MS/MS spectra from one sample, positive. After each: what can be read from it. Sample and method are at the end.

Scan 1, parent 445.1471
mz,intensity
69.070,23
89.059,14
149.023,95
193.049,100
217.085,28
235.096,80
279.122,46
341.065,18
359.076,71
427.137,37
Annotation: Likely formula C23H24O9 ([M+H]+, ion C23H25O9+). Confidence 0.85. RT = 14.1 min.
Peak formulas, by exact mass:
  427.137 C23H23O8+
  359.076 C18H15O8+
  341.065 C18H13O7+
  279.122 C15H19O5+
  235.096 C13H15O4+
  217.085 C13H13O3+
  193.049 C10H9O4+
  149.023 C8H5O3+
  89.059 C4H9O2+
  69.070 C5H9+

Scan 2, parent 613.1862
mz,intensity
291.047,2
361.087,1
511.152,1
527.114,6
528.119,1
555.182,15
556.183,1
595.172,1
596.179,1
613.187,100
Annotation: Likely formula C29H34O13 ([M+Na]+, ion C29H34NaO13+). Confidence 0.94. RT = 14.2 min.
Peak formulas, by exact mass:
  613.187 C29H34NaO13+ (precursor)
  555.182 C27H32NaO11+
  527.114 C24H24NaO12+
  361.087 C16H18NaO8+
  291.047 C12H12NaO7+

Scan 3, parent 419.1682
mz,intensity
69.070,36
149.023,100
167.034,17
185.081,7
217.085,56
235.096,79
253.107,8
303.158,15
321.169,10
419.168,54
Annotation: Ion formula probably C22H27O8+. Confidence 0.66. RT = 14.3 min.
Peak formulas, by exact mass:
  419.168 C22H27O8+ (precursor)
  321.169 C18H25O5+
  303.158 C18H23O4+
  253.107 C13H17O5+
  235.096 C13H15O4+
  217.085 C13H13O3+
  185.081 C9H13O4+
  167.034 C8H7O4+
  149.023 C8H5O3+
  69.070 C5H9+

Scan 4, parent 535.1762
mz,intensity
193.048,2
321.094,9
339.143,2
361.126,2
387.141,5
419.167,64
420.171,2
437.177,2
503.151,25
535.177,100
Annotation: Likely formula C24H32O12 ([M+Na]+, ion C24H32NaO12+). Confidence 0.96. RT = 14.3 min.
Peak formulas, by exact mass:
  535.177 C24H32NaO12+ (precursor)
  503.151 C23H28NaO11+
  419.167 C20H28NaO8+
  387.141 C19H24NaO7+
  321.094 C14H18NaO7+

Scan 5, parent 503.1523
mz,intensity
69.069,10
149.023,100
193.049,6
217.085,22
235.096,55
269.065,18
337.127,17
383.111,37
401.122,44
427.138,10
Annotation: The ion is C25H27O11+. Confidence 0.96. RT = 14.4 min.
Peak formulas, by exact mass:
  427.138 C23H23O8+
  401.122 C21H21O8+
  383.111 C21H19O7+
  337.127 C17H21O7+
  269.065 C12H13O7+
  235.096 C13H15O4+
  217.085 C13H13O3+
  193.049 C10H9O4+
  149.023 C8H5O3+
  69.069 C5H9+

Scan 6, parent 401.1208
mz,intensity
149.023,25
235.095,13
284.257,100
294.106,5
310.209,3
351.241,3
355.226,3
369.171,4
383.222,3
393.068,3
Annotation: Unknown. RT = 14.4 min

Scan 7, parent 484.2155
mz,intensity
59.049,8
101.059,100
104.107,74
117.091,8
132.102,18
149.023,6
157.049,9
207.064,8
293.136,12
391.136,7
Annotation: The ion is C23H34NO10+. Confidence 0.96. RT = 14.4 min.
Peak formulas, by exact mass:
  207.064 C11H11O4+
  157.049 C7H9O4+
  149.023 C8H5O3+
  117.091 C6H13O2+
  101.059 C5H9O2+
  59.049 C3H7O+

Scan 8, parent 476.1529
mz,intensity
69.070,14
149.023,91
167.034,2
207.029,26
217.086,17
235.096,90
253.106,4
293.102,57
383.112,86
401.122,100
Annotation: Ion formula probably C23H26NO10+. Confidence 0.82. RT = 14.5 min.
Peak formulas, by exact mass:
  401.122 C21H21O8+
  383.112 C21H19O7+
  293.102 C15H17O6+
  235.096 C13H15O4+
  217.086 C13H13O3+
  207.029 C10H7O5+
  149.023 C8H5O3+
  69.070 C5H9+

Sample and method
Source given for the study: environmental samples
MS platform: LTQ Orbitrap Elite
Preparation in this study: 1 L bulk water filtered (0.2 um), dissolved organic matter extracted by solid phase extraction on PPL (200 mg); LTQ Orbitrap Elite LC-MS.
Material: bulk seawater dissolved organic matter
Extract: solid phase extraction, PPL 200 mg
Dataset: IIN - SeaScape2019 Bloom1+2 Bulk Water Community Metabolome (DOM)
